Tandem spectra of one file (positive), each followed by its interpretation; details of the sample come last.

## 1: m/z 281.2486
43.0548 (465) [C3H7+] 55.0547 (720) [C4H7+] 57.0702 (940) [C4H9+] 67.0543 (420) [C5H7+] 69.0701 (999) [C5H9+] 71.0860 (746) [C5H11+] 81.0701 (765) [C6H9+] 83.0854 (645) [C6H11+ (C12H22O2 lost)] 85.1016 (216) [C6H13+ (C12H20O2 lost)] 93.0698 (137) [C7H9+ (C11H24O2 lost)] 95.0856 (716) [C7H11+ (C11H22O2 lost)] 97.1012 (434) [C7H13+ (C11H20O2 lost)] 107.0855 (191) [C8H11+ (C10H22O2 lost)] 109.1007 (375) [C8H13+ (C10H20O2 lost)] 121.1012 (135) [C9H13+ (C9H20O2 lost)] 123.1166 (154) [C9H15+ (C9H18O2 lost)] 133.1008 (194) [C10H13+ (C8H20O2 lost)] 147.1170 (132) [C11H15+ (C7H18O2 lost)]
Assignment: Ion formula C18H33O2+; adduct and structure open. Likely class: Fatty Acyls.

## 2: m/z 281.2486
43.0547 (486) [C3H7+] 55.0546 (792) [C4H7+] 57.0702 (985) [C4H9+] 67.0545 (469) [C5H7+] 69.0700 (999) [C5H9+] 71.0859 (820) [C5H11+] 81.0699 (924) [C6H9+] 83.0856 (774) [C6H11+ (C12H22O2 lost)] 85.1013 (249) [C6H13+ (C12H20O2 lost)] 93.0701 (186) [C7H9+ (C11H24O2 lost)] 95.0855 (824) [C7H11+ (C11H22O2 lost)] 97.1011 (497) [C7H13+ (C11H20O2 lost)] 107.0851 (165) [C8H11+ (C10H22O2 lost)] 109.1012 (394) [C8H13+ (C10H20O2 lost)] 121.1011 (146) [C9H13+ (C9H20O2 lost)] 123.1164 (153) [C9H15+ (C9H18O2 lost)] 133.1009 (198) [C10H13+ (C8H20O2 lost)] 147.1165 (135) [C11H15+ (C7H18O2 lost)]
Assignment: Ion formula C18H33O2+; adduct and structure open. Likely class: Fatty Acyls.

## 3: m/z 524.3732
86.0965 (45) [C5H12N+] 104.1070 (826) [C5H14NO+] 184.0732 (999) [C5H15NO4P+] 506.3578 (115) 524.3695 (685) [C26H55NO7P+ precursor]
Assignment: LPC 18:0, C26H54NO7P, [M+H]+; lysophosphatidylcholine by its class-specific fragments.

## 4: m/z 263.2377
57.0695 (240) [C4H9+] 67.0540 (778) [C5H7+ (C13H24O lost)] 69.0696 (265) [C5H9+ (C13H22O lost)] 71.0858 (161) [C5H11+ (C13H20O lost)] 79.0548 (159) [C6H7+ (C12H24O lost)] 81.0700 (987) [C6H9+ (C12H22O lost)] 91.0542 (227) [C7H7+ (C11H24O lost)] 93.0707 (639) [C7H9+ (C11H22O lost)] 95.0856 (999) [C7H11+ (C11H20O lost)] 107.0839 (409) 109.1013 (362) [C8H13+ (C10H18O lost)] 119.0848 (180) [C9H11+ (C9H20O lost)] 121.1010 (356) [C9H13+ (C9H18O lost)] 133.1007 (271) [C10H13+ (C8H18O lost)] 135.1162 (174) [C10H15+ (C8H16O lost)] 147.1168 (177) [C11H15+ (C7H16O lost)] 157.8757 (220) 263.2379 (188) [C18H31O+ precursor]
Assignment: Ion formula C18H31O+; adduct and structure open. Likely class: Fatty Acyls.

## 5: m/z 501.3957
46.0661 (87) 69.0702 (62) [C5H9+] 81.0692 (84) [C6H9+] 95.0854 (134) [C7H11+] 97.1005 (91) [C7H13+] 109.1018 (166) [C8H13+] 161.1318 (73) [C12H17+] 165.0900 (77) [C10H13O2+] 167.1424 (124) [C11H19O+] 245.2267 (76) [C18H29+] 263.2351 (68) 279.0896 (82) 369.2783 (99) [C25H37O2+ (C7H16O2 lost)] 391.2827 (88) [C24H39O4+ (C8H14 lost)] 405.2990 (126) [C25H41O4+ (C7H12 lost)] 465.3721 (262) [C32H49O2+ (2 H2O lost)] 483.3841 (207) [C32H51O3+ (H2O lost)] 501.3922 (999) [C32H53O4+ precursor]
Assignment: Ion formula C32H53O4+; adduct and structure open.

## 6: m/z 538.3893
86.0964 (73) [C5H12N+] 104.1072 (989) [C5H14NO+] 184.0733 (999) [C5H15NO4P+] 520.3761 (163) [C27H55NO6P+ (H2O lost)] 538.3871 (992) [C27H57NO7P+ precursor]
Assignment: Fragments are those of a lysophosphatidylcholine. Mass fits LPC 19:0, C27H56NO7P, as [M+H]+.

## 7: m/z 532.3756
86.0963 (130) [C5H12N+] 104.1070 (768) [C5H14NO+] 253.1404 (43) 473.3005 (999) [C23H47NaO6P+ (C3H9N lost)] 474.3034 (96) 532.3734 (579) [C26H56NNaO6P+ precursor]
Assignment: C26H56NO6P, seen as [M+Na]+: LPC O-18:0. Branching and the place of the chain on the backbone are not determined. (ether lysophosphatidylcholine). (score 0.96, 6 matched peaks).

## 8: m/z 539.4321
67.0546 (156) [C5H7+] 69.0700 (200) [C5H9+] 81.0698 (218) [C6H9+] 83.0856 (288) [C6H11+] 95.0854 (195) [C7H11+] 97.1011 (364) [C7H13+] 101.0599 (238) [C5H9O2+] 111.0440 (484) [C6H7O2+] 111.1172 (243) [C8H15+] 129.0548 (319) [C6H9O3+] 223.1690 (328) [C14H23O2+] 263.2355 (162) 375.3624 (145) [C26H47O+ (C6H12O5 lost)] 391.3560 (999) [C26H47O2+ (C6H12O4 lost)] 467.3864 (301) [C32H51O2+ (H8O4 lost)] 485.3978 (363) [C32H53O3+ (3 H2O lost)] 503.4086 (703) [C32H55O4+ (2 H2O lost)] 521.4185 (431) [C32H57O5+ (H2O lost)]
Assignment: Level 4: C32H58O6 | [M+H]+.

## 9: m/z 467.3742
67.0545 (172) [C5H7+] 71.0860 (199) [C5H11+] 81.0701 (332) [C6H9+] 95.0853 (220) [C7H11+] 97.1007 (223) [C7H13+] 109.1010 (312) [C8H13+] 123.1166 (209) [C9H15+] 244.1426 (425) 245.1498 (277) 246.1582 (421) 279.2314 (290) [C18H31O2+ (C10H20O3 lost)] 389.3400 (999) [C26H45O2+ (C2H6O3 lost)] 395.3296 (184) [C28H43O+ (H8O4 lost)] 403.3560 (375) [C27H47O2+ (CH2O2 + H2O lost)] 413.3407 (906) [C28H45O2+ (3 H2O lost)] 414.3434 (177) 431.3515 (640) [C28H47O3+ (2 H2O lost)] 467.3687 (200) [C28H51O5+ precursor]
Assignment: Likely formula C28H50O5 ([M+H]+, ion C28H51O5+).

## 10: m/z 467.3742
57.0698 (159) [C4H9+] 69.0700 (179) [C5H9+] 81.0698 (298) [C6H9+] 83.0856 (164) [C6H11+] 95.0857 (244) [C7H11+] 97.1011 (184) [C7H13+] 109.1010 (170) [C8H13+] 123.1167 (268) [C9H15+] 149.1322 (166) [C11H17+] 151.1111 (231) [C10H15O+] 244.1425 (322) 245.1516 (213) 246.1591 (404) 279.2315 (218) [C18H31O2+ (C10H20O3 lost)] 389.3403 (999) [C26H45O2+ (C2H6O3 lost)] 403.3562 (387) [C27H47O2+ (CH2O2 + H2O lost)] 413.3407 (883) [C28H45O2+ (3 H2O lost)] 431.3508 (603) [C28H47O3+ (2 H2O lost)]
Assignment: Ion formula C28H51O5+; adduct and structure open.

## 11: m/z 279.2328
43.0548 (200) [C3H7+] 55.0545 (74) [C4H7+] 57.0701 (121) [C4H9+] 67.0545 (785) [C5H7+] 69.0699 (176) [C5H9+] 79.0544 (88) [C6H7+] 81.0700 (796) [C6H9+ (C12H22O2 lost)] 83.0486 (70) [C5H7O+ (C13H24O lost)] 85.1010 (70) [C6H13+ (C12H18O2 lost)] 93.0694 (170) [C7H9+ (C11H22O2 lost)] 95.0853 (999) [C7H11+ (C11H20O2 lost)] 107.0856 (172) [C8H11+ (C10H20O2 lost)] 109.1007 (255) [C8H13+ (C10H18O2 lost)] 121.1001 (90) [C9H13+ (C9H18O2 lost)] 123.1157 (100) [C9H15+ (C9H16O2 lost)] 133.1017 (86) [C10H13+ (C8H18O2 lost)] 173.1321 (103) 219.1758 (123)
Assignment: Ion formula C18H31O2+; adduct and structure open. Likely class: Fatty Acyls. Co-elutes with scan 9, which gives this ion as a fragment: possibly formed in the source.

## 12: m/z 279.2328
55.0542 (225) [C4H7+] 57.0702 (173) [C4H9+] 67.0546 (781) [C5H7+] 69.0700 (187) [C5H9+] 79.0537 (171) [C6H7+] 81.0701 (999) [C6H9+ (C12H22O2 lost)] 83.0848 (150) [C6H11+ (C12H20O2 lost)] 85.1007 (69) [C6H13+ (C12H18O2 lost)] 93.0698 (137) [C7H9+ (C11H22O2 lost)] 95.0855 (875) [C7H11+ (C11H20O2 lost)] 107.0851 (100) [C8H11+ (C10H20O2 lost)] 109.1011 (337) [C8H13+ (C10H18O2 lost)] 121.1017 (93) [C9H13+ (C9H18O2 lost)] 123.1164 (93) [C9H15+ (C9H16O2 lost)] 135.1159 (90) [C10H15+ (C8H16O2 lost)] 147.1174 (83) [C11H15+ (C7H16O2 lost)] 173.1324 (96) 219.1747 (246) [C15H23O+ (C3H8O lost)]
Assignment: Ion formula C18H31O2+; adduct and structure open. Likely class: Fatty Acyls.

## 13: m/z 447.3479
57.0703 (138) [C4H9+] 69.0699 (94) [C5H9+] 83.0861 (91) [C6H11+] 95.0852 (161) [C7H11+] 109.1014 (98) [C8H13+] 119.0853 (97) [C9H11+] 133.1002 (123) [C10H13+] 161.1316 (129) [C12H17+] 189.1629 (91) [C14H21+] 191.1765 (103) 327.2303 (102) 387.3251 (395) [C26H43O2+ (C2H4O2 lost)] 393.3136 (163) [C28H41O+ (3 H2O lost)] 401.3416 (485) [C27H45O2+ (CH2O2 lost)] 411.3242 (922) [C28H43O2+ (2 H2O lost)] 412.3305 (109) 429.3347 (632) [C28H45O3+ (H2O lost)] 447.3459 (999) [C28H47O4+ precursor]
Assignment: Ion formula C28H47O4+; adduct and structure open.

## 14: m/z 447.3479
69.0703 (187) [C5H9+] 81.0692 (111) [C6H9+] 83.0856 (127) [C6H11+] 93.0700 (93) [C7H9+] 95.0855 (103) [C7H11+] 97.1014 (99) [C7H13+] 109.1007 (196) [C8H13+] 133.1003 (86) [C10H13+] 191.1790 (148) [C14H23+] 235.1678 (97) 383.3266 (84) 387.3246 (350) [C26H43O2+ (C2H4O2 lost)] 393.3156 (189) [C28H41O+ (3 H2O lost)] 401.3411 (454) [C27H45O2+ (CH2O2 lost)] 411.3250 (788) [C28H43O2+ (2 H2O lost)] 412.3271 (115) 429.3362 (624) [C28H45O3+ (H2O lost)] 447.3455 (999) [C28H47O4+ precursor]
Assignment: Ion formula C28H47O4+; adduct and structure open.

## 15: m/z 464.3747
81.0697 (300) [C6H9+] 93.0698 (389) [C7H9+] 95.0855 (383) [C7H11+] 107.0851 (207) [C8H11+] 109.1011 (277) [C8H13+] 135.0805 (323) [C9H11O+] 149.0960 (330) [C10H13O+] 153.0904 (271) [C9H13O2+] 163.1479 (737) [C12H19+] 167.1061 (283) [C10H15O2+] 177.0909 (248) [C11H13O2+] 187.1475 (480) [C14H19+] 205.1585 (706) [C14H21O+] 223.1691 (999) [C14H23O2+] 401.3416 (267) [C27H45O2+ (CH5NO2 lost)] 411.3244 (623) [C28H43O2+ (2 H2O + NH3 lost)] 429.3346 (328) [C28H45O3+ (H2O + NH3 lost)] 447.3468 (322) [C28H47O4+ (NH3 lost)]
Assignment: Tentative composition C28H50NO4+.

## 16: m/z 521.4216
69.0699 (209) [C5H9+] 83.0856 (181) [C6H11+] 95.0861 (213) [C7H11+] 97.1007 (357) [C7H13+] 99.0796 (175) [C6H11O+] 101.0597 (259) [C5H9O2+] 111.0442 (630) [C6H7O2+] 111.1172 (213) [C8H15+] 123.1164 (205) [C9H15+] 129.0549 (277) [C6H9O3+] 163.1480 (194) [C12H19+] 177.1631 (183) [C13H21+] 184.0719 (290) [C9H12O4+•] 371.2941 (232) 391.3541 (261) 467.3863 (597) [C32H51O2+ (3 H2O lost)] 485.3980 (804) [C32H53O3+ (2 H2O lost)] 503.4079 (999) [C32H55O4+ (H2O lost)]
Assignment: Formula only (level 4): ion C32H57O5+; adduct uncertain.

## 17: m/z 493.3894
57.0702 (406) [C4H9+] 67.0547 (517) [C5H7+] 69.0699 (456) [C5H9+] 81.0700 (834) [C6H9+] 83.0857 (406) [C6H11+] 95.0859 (628) [C7H11+] 97.1015 (383) [C7H13+] 123.1162 (587) [C9H15+] 137.0592 (297) [C8H9O2+] 189.1633 (265) [C14H21+] 317.2489 (431) 345.2420 (390) 391.3559 (436) [C26H47O2+ (C4H6O3 lost)] 415.3525 (291) 429.3737 (258) [C29H49O2+ (CH2O2 + H2O lost)] 439.3561 (982) [C30H47O2+ (3 H2O lost)] 457.3659 (788) [C30H49O3+ (2 H2O lost)] 475.3761 (999) [C30H51O4+ (H2O lost)]
Assignment: Tentative composition C30H53O5+.

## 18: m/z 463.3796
57.0700 (342) [C4H9+] 71.0857 (203) [C5H11+] 83.0858 (152) [C6H11+] 93.0694 (200) [C7H9+] 95.0855 (172) [C7H11+] 97.1008 (197) [C7H13+] 109.1011 (167) [C8H13+] 139.0751 (340) [C8H11O2+] 149.0954 (211) [C10H13O+] 163.1477 (279) [C12H19+] 177.0907 (999) [C11H13O2+] 187.1480 (157) [C14H19+] 205.1586 (209) [C14H21O+] 223.1692 (369) [C14H23O2+] 403.3559 (217) [C27H47O2+ (C2H4O2 lost)] 417.3694 (315) 445.3669 (631) [C29H49O3+ (H2O lost)] 463.3740 (277) [C29H51O4+ precursor]
Assignment: Ion formula C29H51O4+; adduct and structure open.

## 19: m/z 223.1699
55.0541 (147) [C4H7+ (C10H16O2 lost)] 67.0544 (342) [C5H7+ (C9H16O2 lost)] 69.0691 (89) [C5H9+ (C9H14O2 lost)] 79.0546 (402) [C6H7+ (C8H16O2 lost)] 81.0693 (238) [C6H9+ (C8H14O2 lost)] 83.0860 (104) [C6H11+ (C8H12O2 lost)] 91.0548 (157) [C7H7+ (C7H16O2 lost)] 93.0696 (999) [C7H9+ (C7H14O2 lost)] 95.0851 (274) [C7H11+ (C7H12O2 lost)] 107.0851 (467) [C8H11+ (C6H12O2 lost)] 109.1011 (108) [C8H13+ (C6H10O2 lost)] 121.1008 (293) [C9H13+ (C5H10O2 lost)] 131.0859 (102) 135.0797 (165) [C9H11O+ (C5H12O lost)] 145.1007 (83) [C11H13+ (C3H10O2 lost)] 149.0947 (88) 163.1485 (224) [C12H19+ (C2H4O2 lost)] 207.0333 (114)
Assignment: Ion formula C14H23O2+; adduct and structure open.

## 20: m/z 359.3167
43.0547 (191) 55.0543 (50) [C4H7+] 57.0342 (72) [C3H5O+] 57.0703 (999) [C4H9+] 67.0546 (160) [C5H7+] 69.0701 (163) [C5H9+] 71.0858 (757) [C5H11+] 81.0703 (268) [C6H9+] 83.0855 (240) [C6H11+] 85.1013 (512) [C6H13+] 95.0856 (468) [C7H11+] 97.1009 (207) [C7H13+] 109.1009 (243) [C8H13+] 111.1160 (89) [C8H15+] 123.1168 (132) [C9H15+] 137.1323 (49) [C10H17+] 285.2797 (64) 341.3054 (173) [C21H41O3+ (H2O lost)]
Assignment: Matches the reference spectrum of MG 18:0: C21H42O4, ion [M+H]+. Compound class: monoacylglycerol.

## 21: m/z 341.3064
43.0548 (321) [C3H7+] 55.0541 (46) [C4H7+] 57.0339 (320) [C3H5O+] 57.0703 (999) [C4H9+] 67.0547 (115) [C5H7+] 69.0702 (116) [C5H9+] 71.0857 (698) [C5H11+] 81.0700 (203) [C6H9+] 83.0853 (158) [C6H11+] 85.1013 (390) [C6H13+] 89.0595 (51) 95.0856 (300) [C7H11+] 97.1005 (70) [C7H13+] 109.1016 (193) [C8H13+] 111.1166 (56) [C8H15+] 123.1168 (77) [C9H15+] 285.2782 (45) [C18H37O2+ (C3H4O lost)] 341.3044 (492) [C21H41O3+ precursor]
Assignment: Ion formula C21H41O3+; adduct and structure open. Likely class: Glycerolipids.

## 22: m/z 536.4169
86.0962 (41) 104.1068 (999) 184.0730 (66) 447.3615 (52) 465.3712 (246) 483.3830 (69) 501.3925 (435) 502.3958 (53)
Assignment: No annotation.

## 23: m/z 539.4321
81.0703 (272) [C6H9+] 83.0858 (330) [C6H11+] 95.0857 (219) [C7H11+] 97.1010 (359) [C7H13+] 101.0601 (291) [C5H9O2+] 111.0440 (584) [C6H7O2+] 111.1170 (230) [C8H15+] 129.0548 (407) [C6H9O3+] 223.1688 (186) [C14H23O2+] 263.2383 (182) 343.2631 (259) 391.3564 (776) [C26H47O2+ (C6H12O4 lost)] 405.3712 (318) [C27H49O2+ (C5H10O4 lost)] 467.3878 (292) [C32H51O2+ (H8O4 lost)] 485.3985 (362) [C32H53O3+ (3 H2O lost)] 503.4085 (999) [C32H55O4+ (2 H2O lost)] 504.4122 (242) 521.4198 (740) [C32H57O5+ (H2O lost)]
Assignment: Tentative composition C32H59O6+.

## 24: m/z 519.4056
69.0700 (68) [C5H9+] 71.0495 (100) [C4H7O+] 81.0699 (76) [C6H9+] 83.0858 (97) [C6H11+] 95.0857 (81) [C7H11+] 97.1011 (71) [C7H13+] 99.0441 (415) [C5H7O2+] 117.0551 (96) [C5H9O3+] 123.1155 (69) 235.1684 (116) [C15H23O2+] 403.3565 (413) [C27H47O2+ (C5H8O3 lost)] 405.2992 (81) [C25H41O4+ (C7H14O lost)] 447.3625 (78) [C32H47O+ (H8O4 lost)] 465.3721 (411) [C32H49O2+ (3 H2O lost)] 483.3815 (151) [C32H51O3+ (2 H2O lost)] 501.3931 (999) [C32H53O4+ (H2O lost)] 502.3959 (115) 519.4013 (156) [C32H55O5+ precursor]
Assignment: Ion formula C32H55O5+; adduct and structure open.

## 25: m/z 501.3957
67.0546 (49) [C5H7+] 69.0698 (40) [C5H9+] 83.0848 (38) [C6H11+] 95.0855 (96) [C7H11+] 97.1004 (53) [C7H13+] 147.1163 (45) [C11H15+] 161.1308 (40) 223.1681 (38) [C14H23O2+] 261.1827 (40) 277.0864 (46) 279.1030 (52) 367.2610 (52) 403.2840 (39) [C25H39O4+ (C7H14 lost)] 434.3690 (34) 447.3596 (37) 465.3729 (226) [C32H49O2+ (2 H2O lost)] 483.3820 (93) [C32H51O3+ (H2O lost)] 501.3926 (999) [C32H53O4+ precursor]
Assignment: Ion formula C32H53O4+; adduct and structure open.

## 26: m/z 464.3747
69.0701 (117) [C5H9+] 81.0700 (172) [C6H9+] 93.0698 (235) [C7H9+] 95.0854 (200) [C7H11+] 107.0855 (189) [C8H11+] 109.1009 (162) [C8H13+] 121.1007 (120) [C9H13+] 135.0807 (222) [C9H11O+] 149.0960 (238) [C10H13O+] 153.0905 (230) [C9H13O2+] 163.1478 (635) [C12H19+] 167.1063 (190) [C10H15O2+] 187.1481 (324) [C14H19+] 205.1586 (575) [C14H21O+] 223.1690 (999) [C14H23O2+] 411.3257 (181) [C28H43O2+ (2 H2O + NH3 lost)] 429.3345 (113) [C28H45O3+ (H2O + NH3 lost)] 447.3464 (203) [C28H47O4+ (NH3 lost)]
Assignment: Tentative composition C28H50NO4+.

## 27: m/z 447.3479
69.0700 (80) [C5H9+] 81.0699 (77) [C6H9+] 83.0859 (82) [C6H11+] 95.0854 (64) [C7H11+] 109.1012 (79) [C8H13+] 235.1677 (89) 249.1847 (81) [C16H25O2+ (C12H22O2 lost)] 263.2016 (76) 313.2158 (75) 315.2671 (64) [C22H35O+ (C6H12O3 lost)] 319.2614 (100) 341.2450 (65) 387.3264 (120) [C26H43O2+ (C2H4O2 lost)] 393.3145 (102) [C28H41O+ (3 H2O lost)] 401.3396 (72) [C27H45O2+ (CH2O2 lost)] 411.3250 (512) [C28H43O2+ (2 H2O lost)] 429.3350 (230) [C28H45O3+ (H2O lost)] 447.3464 (999) [C28H47O4+ precursor]
Assignment: Ion formula C28H47O4+; adduct and structure open.

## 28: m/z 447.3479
69.0702 (93) [C5H9+] 81.0699 (112) [C6H9+] 95.0855 (87) [C7H11+] 161.1317 (76) [C12H17+] 223.1691 (110) [C14H23O2+] 235.1692 (77) [C15H23O2+] 249.1848 (105) [C16H25O2+ (C12H22O2 lost)] 263.1992 (73) 313.2154 (71) 315.2673 (69) [C22H35O+ (C6H12O3 lost)] 319.2623 (99) [C21H35O2+ (C7H12O2 lost)] 333.2762 (68) 387.3240 (114) [C26H43O2+ (C2H4O2 lost)] 393.3146 (105) [C28H41O+ (3 H2O lost)] 401.3387 (70) 411.3248 (423) [C28H43O2+ (2 H2O lost)] 429.3355 (291) [C28H45O3+ (H2O lost)] 447.3460 (999) [C28H47O4+ precursor]
Assignment: Ion formula C28H47O4+; adduct and structure open.

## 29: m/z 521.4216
69.0699 (346) [C5H9+] 81.0698 (304) [C6H9+] 83.0855 (444) [C6H11+] 95.0854 (354) [C7H11+] 97.1011 (489) [C7H13+] 101.0595 (415) [C5H9O2+] 111.0439 (763) [C6H7O2+] 111.1165 (353) [C8H15+] 129.0546 (354) [C6H9O3+] 177.1636 (276) [C13H21+] 223.1686 (425) [C14H23O2+] 245.2259 (325) [C18H29+] 263.2361 (344) [C18H31O+] 391.3566 (508) [C26H47O2+ (C6H10O3 lost)] 467.3871 (440) [C32H51O2+ (3 H2O lost)] 485.3979 (463) [C32H53O3+ (2 H2O lost)] 503.4085 (999) [C32H55O4+ (H2O lost)] 521.4185 (870) [C32H57O5+ precursor]
Assignment: Ion formula C32H57O5+; adduct and structure open. This ion alone may not settle the call.

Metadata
Source: Homo sapiens
Instrument: 6545 Q-TOF LC/MS
Dose: 30 uL injection
Title: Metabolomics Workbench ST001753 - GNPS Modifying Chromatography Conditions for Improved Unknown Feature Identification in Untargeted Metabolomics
